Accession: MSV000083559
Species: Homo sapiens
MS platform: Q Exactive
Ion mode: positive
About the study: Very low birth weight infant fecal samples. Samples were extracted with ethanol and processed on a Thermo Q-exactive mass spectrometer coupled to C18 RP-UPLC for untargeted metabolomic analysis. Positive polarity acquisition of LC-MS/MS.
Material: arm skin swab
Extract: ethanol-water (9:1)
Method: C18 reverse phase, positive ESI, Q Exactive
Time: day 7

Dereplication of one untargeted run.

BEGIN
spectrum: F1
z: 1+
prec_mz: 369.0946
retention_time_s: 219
81.0701;6 C6H9+,
95.0856;12 C7H11+,
99.0442;6 C5H7O2+,
105.0336;23 C7H5O+,
107.0855;7 C8H11+,
113.0961;14 C7H13O+,
123.0805;6 C8H11O+,
125.0961;8 C8H13O+,
127.0753;8 C7H11O2+,
141.0910;16 C8H13O2+,
149.0598;79 C9H9O2+,
150.0631;9,
152.9948;9,
162.9791;8,
163.0754;16 C10H11O2+,
180.9896;36,
181.9930;14,
183.1016;8 C10H15O3+,
185.1172;14,
217.0474;100 C10H10NaO4+,
218.0505;12,
369.0959;5 C18H18NaO7+ (precursor)
END
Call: Likely formula C18H18O7 ([M+Na]+, ion C18H18NaO7+). This ion alone may not settle the call.

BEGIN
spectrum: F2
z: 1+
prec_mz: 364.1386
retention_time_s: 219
57.0704;5 C4H9+,
69.0702;4 C5H9+,
83.0857;6 C6H11+,
95.0855;5 C7H11+,
105.0335;50 C7H5O+,
109.1012;5 C8H13+,
149.0598;100 C9H9O2+,
150.0631;10,
181.0495;40 C9H9O4+,
182.0530;5,
201.1482;7,
211.0941;5
END
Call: Likely formula C18H18O7 ([M+NH4]+, ion C18H22NO7+).

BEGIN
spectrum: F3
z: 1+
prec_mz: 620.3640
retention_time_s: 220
55.0547;8 C4H7+,
67.0546;6 C5H7+,
83.0857;11 C6H11+,
97.1012;39 C7H13+,
107.0856;10 C8H11+,
125.0961;59 C8H13O+,
135.0803;8 C9H11O+,
143.1068;4 C8H15O2+,
153.0910;17 C9H13O2+,
171.1015;21 C9H15O3+,
189.1121;42 C9H17O4+,
190.1155;5,
227.1279;100 C12H19O4+,
228.1311;13,
245.1382;10 C12H21O5+,
379.2115;6,
397.2222;36 C21H33O7+,
398.2258;9,
415.2327;49 C21H35O8+,
416.2363;10,
567.3151;6 C30H47O10+ (2 H2O + NH3 lost),
585.3275;5 C30H49O11+ (H2O + NH3 lost)
END
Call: Best ion formula, uncertain: C30H54NO12+.

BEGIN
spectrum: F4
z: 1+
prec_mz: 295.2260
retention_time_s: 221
67.0546;33 C5H7+,
69.0702;24 C5H9+,
79.0544;20 C6H7+,
81.0700;38 C6H9+,
83.0857;20 C6H11+,
85.1013;28 C6H13+,
93.0699;30 C7H9+,
95.0491;22 C6H7O+,
95.0855;31 C7H11+,
107.0855;26 C8H11+,
109.1012;23 C8H13+,
113.0961;24 C7H13O+,
119.0855;18 C9H11+,
121.1012;17 C9H13+,
125.0961;20 C8H13O+,
133.0647;17 C9H9O+,
133.1011;22 C10H13+,
151.1118;25 C10H15O+,
165.1274;42 C11H17O+,
277.2157;90 C18H29O2+ (H2O lost),
278.2191;19,
295.2260;100 C18H31O3+ (precursor)
END
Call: The ion is C18H31O3+.

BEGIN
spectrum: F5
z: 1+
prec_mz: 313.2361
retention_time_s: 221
57.0704;17 C4H9+,
67.0546;16 C5H7+,
69.0702;11 C5H9+,
81.0701;19 C6H9+,
83.0857;9 C6H11+,
85.1013;16 C6H13+,
93.0700;15 C7H9+,
95.0492;10 C6H7O+,
95.0855;19 C7H11+,
97.1012;9 C7H13+,
107.0855;13 C8H11+,
109.1012;18 C8H13+,
113.0961;16 C7H13O+,
121.1012;12 C9H13+,
125.0961;11 C8H13O+,
133.1012;15 C10H13+,
151.1118;12 C10H15O+,
165.1275;26 C11H17O+,
277.2158;63 C18H29O2+ (2 H2O lost),
278.2191;14,
295.2261;100 C18H31O3+ (H2O lost),
296.2295;24
END
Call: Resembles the [M+H-H2O]+ spectrum of FA 18:2;O3 (m/z 311.2217); the precursor differs by +H2. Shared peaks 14, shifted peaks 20. Ion formula C18H33O4+. The formula is firmer than the structure.

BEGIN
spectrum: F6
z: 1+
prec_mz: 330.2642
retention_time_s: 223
55.0547;27 C4H7+,
67.0546;83 C5H7+,
69.0702;46 C5H9+,
79.0544;33 C6H7+,
81.0700;100 C6H9+,
83.0857;38 C6H11+,
93.0699;62 C7H9+,
95.0855;60 C7H11+,
97.1012;31 C7H13+,
107.0855;39 C8H11+,
109.1012;77 C8H13+,
119.0855;32 C9H11+,
121.1012;38 C9H13+,
123.1168;29 C9H15+,
125.0961;26 C8H13O+,
133.1011;27 C10H13+,
135.1167;27 C10H15+,
139.1117;39 C9H15O+,
155.1066;42 C9H15O2+,
173.1175;61 C9H17O3+,
277.2158;61 C18H29O2+ (2 H2O + NH3 lost),
295.2258;31 C18H31O3+ (H2O + NH3 lost)
END
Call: Likely formula C18H32O4 ([M+NH4]+, ion C18H36NO4+).

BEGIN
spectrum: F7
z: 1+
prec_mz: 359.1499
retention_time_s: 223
95.0855;5 C7H11+,
99.0804;6 C6H11O+,
105.0335;56 C7H5O+,
109.1012;5 C8H13+,
121.0284;76 C7H5O2+,
122.0317;6,
125.0961;5 C8H13O+,
155.1066;4 C9H15O2+,
163.0754;85 C10H11O2+,
164.0788;10,
179.0703;100 C10H11O3+,
180.0736;11,
189.1119;7 C9H17O4+
END
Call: Likely formula C20H22O6 ([M+H]+, ion C20H23O6+). Class: Benzene and substituted derivatives.

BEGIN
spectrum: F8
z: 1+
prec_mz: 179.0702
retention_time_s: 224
56.9653;6,
119.0492;5 C8H7O+ (C2H4O2 lost),
121.0284;100 C7H5O2+ (C3H6O lost),
122.0317;8,
179.0703;39 C10H11O3+ (precursor)
END
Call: The ion is C10H11O3+.

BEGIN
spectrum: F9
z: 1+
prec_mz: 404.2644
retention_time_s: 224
55.0547;13 C4H7+,
67.0546;11 C5H7+,
81.0700;13 C6H9+,
83.0856;12 C6H11+,
95.0855;10 C7H11+,
97.1012;41 C7H13+,
107.0855;19 C8H11+,
109.1012;10 C8H13+,
123.0805;19 C8H11O+,
125.0961;65 C8H13O+,
143.1066;9 C8H15O2+,
153.0911;16 C9H13O2+,
163.0753;25 C10H11O2+,
171.1016;21 C9H15O3+,
179.0702;15 C10H11O3+,
189.1121;69 C9H17O4+,
201.1483;22 C11H21O3+,
227.1279;21 C12H19O4+,
243.1224;9 C12H19O5+,
369.2272;100 C20H33O6+ (H2O + NH3 lost),
370.2309;23,
387.2377;29 C20H35O7+ (NH3 lost)
END
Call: Likely formula C20H34O7 ([M+NH4]+, ion C20H38NO7+).

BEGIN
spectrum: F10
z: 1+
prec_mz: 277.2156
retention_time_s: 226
67.0546;23 C5H7+,
69.0702;14 C5H9+,
71.0859;18 C5H11+,
79.0544;22 C6H7+,
81.0701;30 C6H9+,
93.0700;46 C7H9+,
95.0855;27 C7H11+,
99.0805;13 C6H11O+,
105.0699;17 C8H9+,
107.0856;31 C8H11+,
109.1012;17 C8H13+,
119.0855;17 C9H11+,
121.1012;25 C9H13+,
133.1012;24 C10H13+,
135.1168;27 C10H15+,
147.1168;17 C11H15+,
149.1326;19 C11H17+,
151.1118;15 C10H15O+,
161.1325;15 C12H17+,
163.1119;13 C11H15O+,
259.2057;14 C18H27O+ (H2O lost),
277.2158;100 C18H29O2+ (precursor)
END
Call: The ion is C18H29O2+.

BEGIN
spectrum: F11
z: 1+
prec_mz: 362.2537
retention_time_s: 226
57.0704;22 C4H9+,
69.0702;15 C5H9+,
81.0701;16 C6H9+,
93.0700;15 C7H9+,
95.0856;46 C7H11+,
97.1012;21 C7H13+,
107.0856;13 C8H11+,
109.1012;25 C8H13+,
119.0856;44 C9H11+,
123.0804;26 C8H11O+,
125.0962;34 C8H13O+,
127.1118;17 C8H15O+,
137.0961;100 C9H13O+,
139.1117;38 C9H15O+,
155.1067;33 C9H15O2+,
165.0912;60 C10H13O2+,
171.1018;15 C9H15O3+,
183.1017;54 C10H15O3+,
187.0966;30 C9H15O4+,
189.1122;61 C9H17O4+,
201.1121;73 C10H17O4+,
201.1480;15 C11H21O3+
END
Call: Likely formula C18H32O6 ([M+NH4]+, ion C18H36NO6+). Class: Fatty Acyls.

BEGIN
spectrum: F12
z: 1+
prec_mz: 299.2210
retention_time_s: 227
57.0704;11 C4H9+,
67.0546;8 C5H7+,
69.0702;14 C5H9+,
71.0858;9 C5H11+,
81.0700;12 C6H9+,
83.0856;14 C6H11+,
91.0542;16 C7H7+,
93.0699;5 C7H9+,
95.0855;15 C7H11+,
97.1012;11 C7H13+,
99.0804;6 C6H11O+,
105.0335;100 C7H5O+,
106.0368;8,
109.1012;9 C8H13+,
121.1011;6 C9H13+,
133.1011;5 C10H13+,
149.0598;6 C9H9O2+,
151.1118;7 C10H15O+,
163.0754;97 C10H11O2+,
164.0788;11,
263.2004;13 C17H27O2+ (2 H2O lost),
281.2107;25 C17H29O3+ (H2O lost)
END
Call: Likely formula C17H30O4 ([M+H]+, ion C17H31O4+).

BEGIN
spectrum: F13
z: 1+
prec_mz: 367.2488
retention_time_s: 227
71.0858;20 C5H11+,
81.0701;21 C6H9+,
93.0699;21 C7H9+,
95.0856;27 C7H11+,
99.0442;32 C5H7O2+,
99.0805;18 C6H11O+,
105.0335;36 C7H5O+,
107.0856;24 C8H11+,
109.1011;19 C8H13+,
113.0597;35 C6H9O2+,
113.0960;23 C7H13O+,
121.1009;19 C9H13+,
125.0961;23 C8H13O+,
133.1012;19 C10H13+,
139.1117;23 C9H15O+,
141.0910;33 C8H13O2+,
149.0598;82 C9H9O2+,
163.0754;100 C10H11O2+,
171.1017;36 C9H15O3+,
211.0944;30,
293.2104;21 C18H29O3+ (C3H6O2 lost),
367.2479;36 C21H35O5+ (precursor)
END
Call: Best ion formula, uncertain: C21H35O5+.

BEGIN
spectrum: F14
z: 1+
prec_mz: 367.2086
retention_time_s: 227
71.0858;15 C5H11+,
81.0701;22 C6H9+,
93.0699;18 C7H9+,
95.0856;22 C7H11+,
99.0440;20 C5H7O2+,
105.0336;26 C7H5O+,
107.0857;19 C8H11+,
109.1013;16 C8H13+,
113.0596;32 C6H9O2+,
113.0961;14 C7H13O+,
121.1013;16 C9H13+,
125.0962;19 C8H13O+,
133.1014;18 C10H13+,
139.1117;21 C9H15O+,
141.0911;17 C8H13O2+,
149.0599;51 C9H9O2+,
163.0754;94 C10H11O2+,
171.1017;37 C9H15O3+,
193.1223;19 C12H17O2+,
194.1256;17,
211.0942;21 C9H16NaO4+,
367.2089;100 C18H32NaO6+ (precursor)
END
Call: Likely formula C18H32O6 ([M+Na]+, ion C18H32NaO6+).

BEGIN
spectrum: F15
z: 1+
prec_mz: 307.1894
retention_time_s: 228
57.0704;14 C4H9+,
67.0546;18 C5H7+,
69.0702;10 C5H9+,
71.0859;49 C5H11+,
81.0701;31 C6H9+,
93.0700;12 C7H9+,
95.0856;26 C7H11+,
99.0805;41 C6H11O+,
107.0855;13 C8H11+,
109.1012;17 C8H13+,
121.1012;10 C9H13+,
123.0805;13 C8H11O+,
131.0856;12 C10H11+,
145.1013;14 C11H13+,
163.1118;14 C11H15O+,
173.0963;24 C12H13O+,
191.1066;100 C12H15O2+,
192.1102;14,
209.1172;36 C12H17O3+ (C6H10O lost),
271.1691;11 C18H23O2+ (2 H2O lost),
289.1791;33 C18H25O3+ (H2O lost),
307.1886;24 C18H27O4+ (precursor)
END
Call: The ion is C18H27O4+.

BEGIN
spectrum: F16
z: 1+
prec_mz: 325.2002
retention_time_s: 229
57.0704;36,
67.0546;46 C5H7+,
69.0702;31 C5H9+,
71.0494;26 C4H7O+,
71.0859;54,
81.0701;72 C6H9+,
93.0700;52 C7H9+,
95.0856;98 C7H11+,
99.0805;69,
107.0855;47 C8H11+,
109.1012;100 C8H13+,
119.0856;33 C9H11+,
121.1011;42 C9H13+,
123.0803;38 C8H11O+,
125.0962;59 C8H13O+,
127.1117;30,
133.1012;69 C10H13+,
137.0961;28 C9H13O+,
151.1119;65 C10H15O+,
155.1066;28 C9H15O2+,
291.1952;41,
307.2625;28
END
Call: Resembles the [M+H-H2O]+ spectrum of FA 18:3;O2 (m/z 293.2111); the precursor differs by +O2. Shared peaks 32, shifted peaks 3. That gives C18H29O5+. The formula is firmer than the structure.

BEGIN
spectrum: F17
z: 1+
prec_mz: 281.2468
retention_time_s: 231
55.0547;36 C4H7+,
57.0704;44 C4H9+,
67.0546;31 C5H7+,
69.0702;100 C5H9+,
71.0858;34 C5H11+,
81.0700;71 C6H9+,
83.0856;90 C6H11+,
93.0699;19 C7H9+,
95.0855;73 C7H11+,
97.1012;81 C7H13+,
105.0699;17 C8H9+,
107.0855;23 C8H11+,
109.1012;45 C8H13+,
111.1168;32 C8H15+,
119.0855;24 C9H11+,
121.1011;20 C9H13+,
123.1168;22 C9H15+,
133.1011;32 C10H13+,
147.1167;27 C11H15+,
161.1325;24,
245.2262;25 C18H29+ (2 H2O lost),
263.2366;16 C18H31O+ (H2O lost)
END
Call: The ion is C18H33O2+.

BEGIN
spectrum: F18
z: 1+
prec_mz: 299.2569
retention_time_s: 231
55.0547;29 C4H7+,
57.0704;83 C4H9+,
67.0546;39 C5H7+,
69.0702;84 C5H9+,
71.0858;81 C5H11+,
81.0700;100 C6H9+,
83.0857;89 C6H11+,
85.1013;32 C6H13+,
91.0542;26 C7H7+,
95.0855;97 C7H11+,
97.1012;84 C7H13+,
107.0855;24 C8H11+,
109.1012;56 C8H13+,
111.1168;39 C8H15+,
121.1012;22 C9H13+,
123.1167;36 C9H15+,
133.1012;30 C10H13+,
141.1273;30 C9H17O+,
147.1167;24 C11H15+,
155.1430;36 C10H19O+,
245.2263;35 C18H29+ (3 H2O lost),
263.2366;24 C18H31O+ (2 H2O lost)
END
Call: Likely formula C18H34O3 ([M+H]+, ion C18H35O3+). Class: Fatty Acyls.
Chance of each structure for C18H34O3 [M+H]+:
- 9-Oxooctadecanoic acid, CCCCCCCCCC(=O)CCCCCCCC(=O)O (0.46)
- 10-Oxooctadecanoic acid, CCCCCCCCC(=O)CCCCCCCCC(=O)O (0.05)
- FA 18:1+1O, CCCCCCCCC1OC1CCCCCCCC(=O)O (0.04)
- something else (0.45)

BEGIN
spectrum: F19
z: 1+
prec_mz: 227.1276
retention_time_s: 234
55.0547;12 C4H7+,
67.0546;15 C5H7+,
71.0495;6 C4H7O+,
79.0544;7 C6H7+,
81.0700;8 C6H9+,
83.0856;10 C6H11+,
93.0699;8 C7H9+,
97.1012;37 C7H13+,
99.0441;6 C5H7O2+,
105.0335;36 C7H5O+,
107.0855;17 C8H11+,
109.1012;23 C8H13+,
123.0803;8 C8H11O+,
125.0961;49 C8H13O+,
127.1117;7 C8H15O+,
135.0804;7 C9H11O+ (C3H8O3 lost),
149.0598;8 C9H9O2+ (C3H10O2 lost),
151.1116;8 C10H15O+ (C2H4O3 lost),
171.1015;9 C9H15O3+ (C3H4O lost),
189.1121;25 C9H17O4+ (C3H2 lost),
209.1536;8,
227.1279;100 C12H19O4+ (precursor)
END
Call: The ion is C12H19O4+. Possibly formed in the source.

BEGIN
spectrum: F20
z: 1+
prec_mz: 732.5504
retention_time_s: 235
57.0340;7 C3H5O+,
59.0496;100 C3H7O+,
115.0754;6 C6H11O2+,
117.0910;33 C6H13O2+,
175.1329;11 C9H19O3+,
233.1747;4 C12H25O4+
END
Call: PPG (12), CC(O)COC(C)COC(C)COC(C)COC(C)COC(C)COC(C)COC(C)COC(C)COC(C)COC(C)COC(C)CO; C36H74O13, [M+NH4]+. No standard was run. Class: Organooxygen compounds.
Chance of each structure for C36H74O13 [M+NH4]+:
- PPG (12), CC(O)COC(C)COC(C)COC(C)COC(C)COC(C)COC(C)COC(C)COC(C)COC(C)COC(C)COC(C)CO (0.95)
- something else (0.05)

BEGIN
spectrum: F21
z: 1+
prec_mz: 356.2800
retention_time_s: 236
60.0449;14 C2H6NO+,
67.0546;15 C5H7+,
69.0702;19 C5H9+,
81.0701;29 C6H9+,
83.0857;15 C6H11+,
93.0699;15 C7H9+,
95.0855;31 C7H11+,
109.1012;20 C8H13+,
121.1012;17 C9H13+,
128.1434;97 C8H18N+,
135.1168;14 C10H15+,
140.1069;21 C8H14NO+,
142.1591;32 C9H20N+,
170.1538;20 C10H20NO+,
183.1378;16 C11H19O2+,
261.2209;20 C18H29O+ (C2H9NO3 lost),
278.2472;17 C18H32NO+ (C2H6O3 lost),
279.2296;16,
296.2577;62 C18H34NO2+ (C2H4O2 lost),
319.2265;21,
338.2697;16 C20H36NO3+ (H2O lost),
356.2797;100 C20H38NO4+ (precursor)
END
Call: Best ion formula, uncertain: C20H38NO4+.

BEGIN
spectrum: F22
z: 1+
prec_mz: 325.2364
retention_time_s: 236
57.0704;41 C4H9+,
67.0546;55 C5H7+,
69.0703;48 C5H9+,
71.0858;46 C5H11+,
81.0700;84 C6H9+,
83.0857;41 C6H11+,
93.0699;47 C7H9+,
95.0856;100 C7H11+,
97.1012;35 C7H13+,
99.0805;44 C6H11O+,
107.0855;68 C8H11+,
109.1012;91 C8H13+,
119.0855;37 C9H11+,
121.1013;50 C9H13+,
123.0804;34 C8H11O+,
127.1118;33,
133.1011;40 C10H13+,
135.1168;36 C10H15+,
149.0963;36 C10H13O+,
153.1275;76 C10H17O+,
279.2310;72 C18H31O2+ (CH2O2 lost),
307.2261;39 C19H31O3+ (H2O lost)
END
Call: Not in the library, but it fragments like FA 18:2;O offset by +27.9949 = +CO. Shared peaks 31, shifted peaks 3. Formula C19H32O4, [M+H]+. The formula is firmer than the structure.

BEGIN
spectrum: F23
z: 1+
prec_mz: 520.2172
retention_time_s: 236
99.0441;5 C5H7O2+,
105.0335;12 C7H5O+,
149.0597;100 C9H9O2+,
150.0630;9,
193.0858;14 C11H13O3+
END
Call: Likely formula C26H30O10 ([M+NH4]+, ion C26H34NO10+). Class: Benzene and substituted derivatives.
Chance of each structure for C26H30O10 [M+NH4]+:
- O=C(CCC(=O)OCCOCCOC(=O)c1ccccc1)OCCOCCOC(=O)c1ccccc1 (in silico) (0.23)
- something else (0.77)

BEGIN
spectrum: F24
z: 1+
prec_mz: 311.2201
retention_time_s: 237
57.0704;14 C4H9+,
67.0546;11 C5H7+,
69.0702;7 C5H9+,
71.0858;11 C5H11+,
79.0544;6 C6H7+,
81.0700;14 C6H9+,
83.0857;7 C6H11+,
93.0698;10 C7H9+,
95.0492;8 C6H7O+,
95.0856;13 C7H11+,
97.1012;7 C7H13+,
99.0804;8 C6H11O+,
107.0855;10 C8H11+,
109.1012;11 C8H13+,
121.1012;7 C9H13+,
125.0960;9 C8H13O+,
127.1118;7 C8H15O+,
149.0961;9 C10H13O+,
247.2053;16 C17H27O+ (CH2O2 + H2O lost),
275.2003;17 C18H27O2+ (2 H2O lost),
293.2106;100 C18H29O3+ (H2O lost),
294.2140;25
END
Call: The ion is C18H31O4+.

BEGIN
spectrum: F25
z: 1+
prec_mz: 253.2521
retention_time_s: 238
55.0547;29 C4H7+,
57.0704;74 C4H9+,
67.0546;34 C5H7+,
69.0702;43 C5H9+,
71.0859;100 C5H11+,
81.0701;86 C6H9+,
83.0857;37 C6H11+,
85.0649;23 C5H9O+,
85.1013;30 C6H13+,
95.0856;83 C7H11+,
97.1013;28 C7H13+,
99.0805;42 C6H11O+,
107.0854;27 C8H11+,
109.1012;59 C8H13+,
123.1169;35 C9H15+,
133.1009;24,
137.0962;31,
140.9947;35,
141.1272;24 C9H17O+,
147.1169;25,
217.1960;30,
253.2522;32 C17H33O+ (precursor)
END
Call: The ion is C17H33O+.
